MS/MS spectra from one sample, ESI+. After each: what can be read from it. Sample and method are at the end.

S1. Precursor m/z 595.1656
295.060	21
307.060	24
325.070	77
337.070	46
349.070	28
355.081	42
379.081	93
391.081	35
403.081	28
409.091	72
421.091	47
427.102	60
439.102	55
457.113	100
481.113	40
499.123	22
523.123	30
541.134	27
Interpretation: Fragment formulas: 457.113 C23H21O10+, 427.102 C22H19O9+, 337.070 C19H13O6+, 325.070 C18H13O6+. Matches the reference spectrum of Vicenin 2. Formula C27H30O15, ion [M+H]+, structure O=c1cc(-c2ccc(O)cc2)oc2c(C3OC(CO)C(O)C(O)C3O)c(O)c(C3OC(CO)C(O)C(O)C3O)c(O)c12. Compound class: Flavonoids. Elutes at 3.8 min.

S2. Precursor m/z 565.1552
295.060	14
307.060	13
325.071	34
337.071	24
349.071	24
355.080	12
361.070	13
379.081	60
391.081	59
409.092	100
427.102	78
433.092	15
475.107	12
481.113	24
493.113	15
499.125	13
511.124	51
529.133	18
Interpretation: Main product ions: 529.133 C26H25O12+, 511.124 C26H23O11+, 481.113 C25H21O10+, 427.102 C22H19O9+, 337.071 C19H13O6+, 325.071 C18H13O6+. C26H28O14, seen as [M+H]+. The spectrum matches Isoschaftoside, O=c1cc(-c2ccc(O)cc2)oc2c(C3OC(CO)C(O)C(O)C3O)c(O)c(C3OCC(O)C(O)C3O)c(O)c12 (MSI level 2). The spectrum does not separate it from Schaftoside (O=c1cc(-c2ccc(O)cc2)oc2c(C3OCC(O)C(O)C3O)c(O)c(C3OC(CO)C(O)C(O)C3O)c(O)c12). (Phenylpropanoids and polyketides > Flavonoids). Elutes at 4.0 min.

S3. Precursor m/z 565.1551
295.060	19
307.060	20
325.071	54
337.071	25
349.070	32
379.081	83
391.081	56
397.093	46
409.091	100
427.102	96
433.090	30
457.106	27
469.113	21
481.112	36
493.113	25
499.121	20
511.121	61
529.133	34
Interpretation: Fragment formulas: 529.133 C26H25O12+, 511.121 C26H23O11+, 481.112 C25H21O10+, 427.102 C22H19O9+, 397.093 C21H17O8+, 325.071 C18H13O6+. Isoschaftoside, C26H28O14, [M+H]+, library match (level 2). SMILES O=c1cc(-c2ccc(O)cc2)oc2c(C3OC(CO)C(O)C(O)C3O)c(O)c(C3OCC(O)C(O)C3O)c(O)c12 Could also be Schaftoside (O=c1cc(-c2ccc(O)cc2)oc2c(C3OCC(O)C(O)C3O)c(O)c(C3OC(CO)C(O)C(O)C3O)c(O)c12). Class: Phenylpropanoids and polyketides / Flavonoids. Elutes at 3.8 min.

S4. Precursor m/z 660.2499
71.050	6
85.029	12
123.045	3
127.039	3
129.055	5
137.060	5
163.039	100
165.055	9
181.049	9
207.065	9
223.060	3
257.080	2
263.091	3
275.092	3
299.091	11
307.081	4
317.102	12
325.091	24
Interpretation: Fragment formulas: 325.091 C15H17O8+, 163.039 C9H7O3+. Ion C29H42NO16+, likely [M+NH4]+ of C29H38O16; structure open. Elutes at 3.9 min.

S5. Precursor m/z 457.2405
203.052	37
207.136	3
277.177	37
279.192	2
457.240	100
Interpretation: Peaks explained: 279.192 C15H28NaO3+, 277.177 C15H26NaO3+, 207.136 C11H20NaO2+, 203.052 C6H12NaO6+. Ion C21H38NaO9+, likely [M+Na]+ of C21H38O9; structure open. Likely class: Prenol lipids. Elutes at 4.2 min.

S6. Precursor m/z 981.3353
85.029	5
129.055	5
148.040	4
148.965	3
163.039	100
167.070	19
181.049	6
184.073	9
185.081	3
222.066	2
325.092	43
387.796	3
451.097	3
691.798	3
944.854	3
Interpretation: Unassigned. Elutes at 4.7 min.

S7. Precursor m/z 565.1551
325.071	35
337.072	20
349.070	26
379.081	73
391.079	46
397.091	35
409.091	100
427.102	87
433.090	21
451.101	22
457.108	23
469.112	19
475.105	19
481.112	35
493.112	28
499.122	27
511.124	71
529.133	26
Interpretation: Peaks explained: 511.124 C26H23O11+, 427.102 C22H19O9+, 397.091 C21H17O8+, 325.071 C18H13O6+. C26H28O14, seen as [M+H]+. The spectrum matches Isoschaftoside, O=c1cc(-c2ccc(O)cc2)oc2c(C3OC(CO)C(O)C(O)C3O)c(O)c(C3OCC(O)C(O)C3O)c(O)c12 (MSI level 2). Ambiguous: Schaftoside (O=c1cc(-c2ccc(O)cc2)oc2c(C3OCC(O)C(O)C3O)c(O)c(C3OC(CO)C(O)C(O)C3O)c(O)c12) fits too. (Phenylpropanoids and polyketides > Flavonoids). Elutes at 3.8 min.

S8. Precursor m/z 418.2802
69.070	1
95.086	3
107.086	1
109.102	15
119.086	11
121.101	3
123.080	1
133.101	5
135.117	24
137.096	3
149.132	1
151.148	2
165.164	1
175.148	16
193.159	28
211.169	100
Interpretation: Main product ions: 211.169 C13H23O2+, 193.159 C13H21O+, 175.148 C13H19+, 135.117 C10H15+, 119.086 C9H11+, 109.102 C8H13+. Composition C21H40NO7+; not identified further. Elutes at 4.8 min.

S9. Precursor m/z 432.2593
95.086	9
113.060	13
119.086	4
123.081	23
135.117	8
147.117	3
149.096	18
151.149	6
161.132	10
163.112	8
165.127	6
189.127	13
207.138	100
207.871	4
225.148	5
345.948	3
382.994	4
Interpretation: Peaks explained: 207.138 C13H19O2+, 123.081 C8H11O+. Ion C21H38NO8+, likely [M+NH4]+ of C21H34O8; structure open. Elutes at 3.9 min.

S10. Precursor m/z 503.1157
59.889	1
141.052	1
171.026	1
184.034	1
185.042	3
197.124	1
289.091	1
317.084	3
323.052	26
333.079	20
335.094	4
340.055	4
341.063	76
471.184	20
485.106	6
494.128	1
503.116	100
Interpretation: Fragments: 485.106 C22H22NaO11+, 341.063 C16H14NaO7+, 333.079 C11H18NaO10+, 323.052 C16H12NaO6+. Ion C22H24NaO12+, likely [M+Na]+ of C22H24O12; structure open. Elutes at 4.3 min.

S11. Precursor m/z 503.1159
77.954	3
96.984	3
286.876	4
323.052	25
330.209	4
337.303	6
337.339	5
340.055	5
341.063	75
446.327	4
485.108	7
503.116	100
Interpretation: Peaks explained: 485.108 C22H22NaO11+, 341.063 C16H14NaO7+, 323.052 C16H12NaO6+. Ion C22H24NaO12+, likely [M+Na]+ of C22H24O12; structure open. Elutes at 4.1 min.

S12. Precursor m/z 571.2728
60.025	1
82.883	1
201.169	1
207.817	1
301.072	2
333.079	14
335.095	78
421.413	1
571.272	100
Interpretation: Fragment formulas: 335.095 C11H20NaO10+, 333.079 C11H18NaO10+. Composition C26H44NaO12+; not identified further. Elutes at 4.7 min.

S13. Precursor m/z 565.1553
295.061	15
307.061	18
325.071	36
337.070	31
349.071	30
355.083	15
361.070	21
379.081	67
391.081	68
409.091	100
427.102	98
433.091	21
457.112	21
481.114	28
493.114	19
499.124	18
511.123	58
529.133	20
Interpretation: Main product ions: 511.123 C26H23O11+, 481.114 C25H21O10+, 433.091 C24H17O8+, 427.102 C22H19O9+, 337.070 C19H13O6+, 325.071 C18H13O6+. [M+H]+ of Isoschaftoside (C26H28O14); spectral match. O=c1cc(-c2ccc(O)cc2)oc2c(C3OC(CO)C(O)C(O)C3O)c(O)c(C3OCC(O)C(O)C3O)c(O)c12 Ambiguous: Schaftoside (O=c1cc(-c2ccc(O)cc2)oc2c(C3OCC(O)C(O)C3O)c(O)c(C3OC(CO)C(O)C(O)C3O)c(O)c12) fits too. (Phenylpropanoids and polyketides > Flavonoids). Elutes at 3.9 min.

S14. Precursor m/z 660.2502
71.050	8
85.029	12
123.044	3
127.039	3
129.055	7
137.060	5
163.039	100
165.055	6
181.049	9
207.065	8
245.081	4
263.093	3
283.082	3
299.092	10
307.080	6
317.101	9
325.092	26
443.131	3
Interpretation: Fragment formulas: 325.092 C15H17O8+, 317.101 C17H17O6+, 299.092 C17H15O5+, 181.049 C9H9O4+, 163.039 C9H7O3+, 85.029 C4H5O2+. Ion C29H42NO16+, likely [M+NH4]+ of C29H38O16; structure open. Elutes at 3.9 min.

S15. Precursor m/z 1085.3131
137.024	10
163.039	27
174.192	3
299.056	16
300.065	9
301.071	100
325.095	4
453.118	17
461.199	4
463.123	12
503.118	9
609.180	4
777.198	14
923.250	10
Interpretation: Unassigned. Elutes at 4.5 min.

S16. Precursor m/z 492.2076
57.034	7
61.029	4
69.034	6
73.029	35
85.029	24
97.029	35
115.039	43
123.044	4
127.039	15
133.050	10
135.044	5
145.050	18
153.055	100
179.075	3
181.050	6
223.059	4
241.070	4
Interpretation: Assigned ions: 153.055 C8H9O3+, 115.039 C5H7O3+, 97.029 C5H5O2+. Ion C21H34NO12+, likely [M+NH4]+ of C21H30O12; structure open. Elutes at 4.0 min.

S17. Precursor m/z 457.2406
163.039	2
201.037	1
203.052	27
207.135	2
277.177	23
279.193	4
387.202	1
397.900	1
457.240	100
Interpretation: Ion C21H38NaO9+, likely [M+Na]+ of C21H38O9; structure open. Likely class: Prenol lipids. Elutes at 4.4 min.

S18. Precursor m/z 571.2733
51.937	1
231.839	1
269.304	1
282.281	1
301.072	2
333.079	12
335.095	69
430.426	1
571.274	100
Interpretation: Peaks explained: 335.095 C11H20NaO10+, 333.079 C11H18NaO10+. Composition C26H44NaO12+; not identified further. Elutes at 4.9 min.

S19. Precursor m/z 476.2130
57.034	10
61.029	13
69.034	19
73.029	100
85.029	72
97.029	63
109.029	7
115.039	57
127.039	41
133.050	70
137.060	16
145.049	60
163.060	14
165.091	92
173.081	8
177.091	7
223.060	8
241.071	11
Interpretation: Fragments: 165.091 C10H13O2+, 85.029 C4H5O2+, 73.029 C3H5O2+. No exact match. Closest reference: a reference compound, CC(C)=CCc1cc(OC2OC(COC3OCC(O)(CO)C3O)C(O)C(O)C2O)ccc1O ([M+NH4]+ 490.2283), shifted by -14.0157 (-CH2). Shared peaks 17, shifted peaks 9. That gives C21H30O11 ([M+NH4]+). Treat the relationship as a lead only. Elutes at 4.8 min.

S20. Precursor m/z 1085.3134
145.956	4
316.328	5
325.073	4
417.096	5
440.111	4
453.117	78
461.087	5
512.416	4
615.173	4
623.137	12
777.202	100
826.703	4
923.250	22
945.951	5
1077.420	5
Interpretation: Not annotated. Elutes at 3.9 min.

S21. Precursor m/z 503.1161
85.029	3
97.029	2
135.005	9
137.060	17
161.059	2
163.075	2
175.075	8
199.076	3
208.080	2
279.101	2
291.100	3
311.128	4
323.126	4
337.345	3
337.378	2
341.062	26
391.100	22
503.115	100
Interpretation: Fragments: 391.100 C17H20NaO9+, 341.062 C16H14NaO7+. Ion C22H24NaO12+, likely [M+Na]+ of C22H24O12; structure open. Elutes at 4.7 min.

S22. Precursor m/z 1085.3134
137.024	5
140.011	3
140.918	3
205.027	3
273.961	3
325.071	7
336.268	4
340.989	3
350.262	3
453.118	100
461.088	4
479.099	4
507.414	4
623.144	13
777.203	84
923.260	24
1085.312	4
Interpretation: Not annotated. Elutes at 3.9 min.

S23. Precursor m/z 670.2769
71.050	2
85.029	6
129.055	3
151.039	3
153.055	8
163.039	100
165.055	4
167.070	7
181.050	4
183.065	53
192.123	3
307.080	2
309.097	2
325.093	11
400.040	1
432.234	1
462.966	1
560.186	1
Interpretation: Unassigned. Elutes at 4.6 min.

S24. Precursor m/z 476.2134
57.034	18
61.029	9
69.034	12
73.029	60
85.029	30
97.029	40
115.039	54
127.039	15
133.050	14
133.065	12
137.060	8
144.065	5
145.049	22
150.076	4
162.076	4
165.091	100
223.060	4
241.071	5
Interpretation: Main product ions: 165.091 C10H13O2+, 145.049 C6H9O4+, 115.039 C5H7O3+, 97.029 C5H5O2+, 85.029 C4H5O2+, 73.029 C3H5O2+. Ion C21H34NO11+, likely [M+NH4]+ of C21H30O11; structure open. Likely class: Organooxygen compounds. Elutes at 4.9 min.
Possible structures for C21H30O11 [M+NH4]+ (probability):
44% Gein, C=CCc1ccc(OC2OC(COC3OCC(O)C(O)C3O)C(O)C(O)C2O)c(OC)c1
56% not listed

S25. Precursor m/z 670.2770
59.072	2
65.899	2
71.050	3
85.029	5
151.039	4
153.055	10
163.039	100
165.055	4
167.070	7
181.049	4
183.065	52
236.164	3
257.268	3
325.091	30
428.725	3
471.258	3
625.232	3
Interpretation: Not annotated. Elutes at 4.5 min.

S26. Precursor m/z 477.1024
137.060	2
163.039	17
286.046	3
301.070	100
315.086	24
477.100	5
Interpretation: Main product ions: 315.086 C17H15O6+, 301.070 C16H13O6+, 163.039 C9H7O3+. Ion C22H21O12+, likely [M+H]+ of C22H20O12; structure open. Likely class: Flavonoids. Elutes at 4.2 min.
Possible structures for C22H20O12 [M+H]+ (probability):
5% Diosmetin 7-glucuronide, COc1ccc(-c2cc(=O)c3c(O)cc(OC4OC(C(=O)O)C(O)C(O)C4O)cc3o2)cc1O
5% 6-O-Methylscutellarin, COc1c(OC2OC(C(=O)O)C(O)C(O)C2O)cc2oc(-c3ccc(O)cc3)cc(=O)c2c1O
4% Chrysoeriol glucuronide, COc1cc(-c2cc(=O)c3c(O)cc(OC4OC(C(=O)O)C(O)C(O)C4O)cc3o2)ccc1O
86% not listed

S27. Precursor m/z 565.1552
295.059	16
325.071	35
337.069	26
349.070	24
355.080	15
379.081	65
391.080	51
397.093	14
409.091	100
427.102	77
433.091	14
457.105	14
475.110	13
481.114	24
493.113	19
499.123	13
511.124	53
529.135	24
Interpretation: Fragment formulas: 511.124 C26H23O11+, 427.102 C22H19O9+, 325.071 C18H13O6+. Level 2: Isoschaftoside | C26H28O14 | [M+H]+ | O=c1cc(-c2ccc(O)cc2)oc2c(C3OC(CO)C(O)C(O)C3O)c(O)c(C3OCC(O)C(O)C3O)c(O)c12 Alternative with the same formula: Schaftoside (O=c1cc(-c2ccc(O)cc2)oc2c(C3OCC(O)C(O)C3O)c(O)c(C3OC(CO)C(O)C(O)C3O)c(O)c12). Belongs to Flavonoids. Elutes at 4.0 min.

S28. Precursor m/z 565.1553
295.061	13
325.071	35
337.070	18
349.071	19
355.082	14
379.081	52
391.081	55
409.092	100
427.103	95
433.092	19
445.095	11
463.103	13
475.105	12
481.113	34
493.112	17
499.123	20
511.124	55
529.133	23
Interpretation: C26H28O14, seen as [M+H]+. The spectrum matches Isoschaftoside, O=c1cc(-c2ccc(O)cc2)oc2c(C3OC(CO)C(O)C(O)C3O)c(O)c(C3OCC(O)C(O)C3O)c(O)c12 (MSI level 2). The isomer Schaftoside (O=c1cc(-c2ccc(O)cc2)oc2c(C3OCC(O)C(O)C3O)c(O)c(C3OC(CO)C(O)C(O)C3O)c(O)c12) fits about as well. Compound class: Flavonoids. Elutes at 4.0 min.

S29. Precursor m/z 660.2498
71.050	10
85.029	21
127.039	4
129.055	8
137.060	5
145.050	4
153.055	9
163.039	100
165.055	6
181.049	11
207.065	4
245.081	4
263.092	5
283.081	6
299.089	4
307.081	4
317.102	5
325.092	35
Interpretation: Ion C29H42NO16+, likely [M+NH4]+ of C29H38O16; structure open. Elutes at 4.0 min.

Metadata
Sample origin: Hemigraphis
Acquired on: Orbitrap Fusion
Study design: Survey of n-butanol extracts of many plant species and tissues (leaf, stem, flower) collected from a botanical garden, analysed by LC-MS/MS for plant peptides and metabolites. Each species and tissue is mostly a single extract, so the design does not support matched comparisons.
Material: leaf
Setting: botanical garden, adult live plants
Title: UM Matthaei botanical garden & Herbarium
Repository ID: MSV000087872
